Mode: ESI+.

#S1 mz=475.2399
72.081 809 C4H10N+
84.045 265 C4H6NO+
130.050 153 C5H8NO3+
148.060 156 C5H10NO4+
171.149 928 C9H19N2O+
172.153 74
199.144 387 C10H19N2O2+
201.123 83 C9H17N2O3+
229.119 100 C10H17N2O4+
241.082 448 C10H13N2O5+
259.093 999 C10H15N2O6+
260.096 108
277.103 209 C10H17N2O7+
328.187 67 C15H26N3O5+
What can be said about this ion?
Ion C20H35N4O9+, likely [M+H]+ of C20H34N4O9; structure open. Class: Polypeptides. Confidence 1.00. Eluted at 202 s.
Chance of each structure for C20H34N4O9 [M+H]+: 0.20 CC(C)C(N)C(=O)NC(C(=O)NC(CCC(=O)O)C(=O)NC(CCC(=O)O)C(=O)O)C(C)C (in silico); 0.80 something else

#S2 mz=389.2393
84.081 122 C5H10N+
86.097 92 C5H12N+
129.102 999 C6H13N2O+
130.106 53
242.186 122 C12H24N3O2+
259.129 32
276.156 132 C11H22N3O5+
389.240 102 C17H33N4O6+ (precursor)
Which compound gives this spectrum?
C17H33N4O6+ fits the precursor and fragments; [M+H]+ of C17H32N4O6. Structure not assigned. Eluted at 137 s.

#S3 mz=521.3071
84.081 295 C5H10N+
86.097 184 C5H12N+
101.107 31
120.081 215 C8H10N+
129.102 999 C6H13N2O+
130.106 53
233.165 158 C14H21N2O+
244.129 59 C10H18N3O4+
261.156 244 C10H21N4O4+
521.309 30 C25H41N6O6+ (precursor)
Annotation?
Composition C25H41N6O6+; not identified further. Class: Polypeptides. Confidence 0.99. Eluted at 246 s.

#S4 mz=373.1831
70.065 144 C4H8N+
84.045 62 C4H6NO+
106.050 59 C3H8NO3+
112.087 87 C5H10N3+
115.087 72 C5H11N2O+
116.071 54 C5H10NO2+
140.082 41 C6H10N3O+
209.092 112 C10H13N2O3+
240.146 74
251.114 141 C11H15N4O3+
268.141 152 C11H18N5O3+
286.151 696 C11H20N5O4+ (loss of C3H5NO2)
287.155 84
373.183 999 C14H25N6O6+ (precursor)
Which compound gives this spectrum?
Ion C14H25N6O6+, likely [M+H]+ of C14H24N6O6; structure open. Confidence 0.98. Eluted at 115 s.

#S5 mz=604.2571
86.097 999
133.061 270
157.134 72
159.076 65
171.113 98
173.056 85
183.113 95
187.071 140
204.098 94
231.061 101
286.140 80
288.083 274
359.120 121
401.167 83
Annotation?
No confident match or formula. Eluted at 165 s.

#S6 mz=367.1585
128.032 111 C3H7NNaO3+
138.055 36
151.048 109
262.116 999
263.120 104
349.149 34
367.159 706 C14H24N4NaO6+ (precursor)
Identity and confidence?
Ion C14H24N4NaO6+, likely [M+Na]+ of C14H24N4O6; structure open. Confidence 0.94. Eluted at 105 s.
Chance of each structure for C14H24N4O6 [M+Na]+: 0.44 NCCCCC(NC(=O)C1CCC(=O)N1)C(=O)NC(CO)C(=O)O; 0.56 something else

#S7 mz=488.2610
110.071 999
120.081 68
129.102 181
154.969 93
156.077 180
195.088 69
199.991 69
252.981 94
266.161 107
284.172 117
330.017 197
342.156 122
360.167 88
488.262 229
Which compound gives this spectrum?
Not annotated. Eluted at 126 s.

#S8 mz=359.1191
84.045 999 C4H6NO+
84.081 160 C5H10N+
87.055 65 C3H7N2O+
88.039 98 C3H6NO2+
129.102 261 C6H13N2O+
134.045 401 C4H8NO4+
139.050 66 C6H7N2O2+
181.061 265 C8H9N2O3+
198.149 64
209.056 124 C9H9N2O4+
226.082 275 C9H12N3O4+
240.134 89 C11H18N3O3+
252.098 159 C11H14N3O4+
324.083 329 C13H14N3O7+ (loss of H2O + NH3)
What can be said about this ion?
Ion C13H19N4O8+, likely [M+H]+ of C13H18N4O8; structure open. Class: Peptidomimetics. Confidence 0.99. Eluted at 118 s.
Chance of each structure for C13H18N4O8 [M+H]+: 0.21 NC(=O)CC(NC(=O)C1CCC(=O)N1)C(=O)NC(CC(=O)O)C(=O)O (in silico); 0.79 something else

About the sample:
Species: Viperidae (Kaznakovi's viper)
MS platform: Q Exactive
Treatment: native buffer with zinc added
Material: venom
Study: Testing native proteomics and metal binding on venom
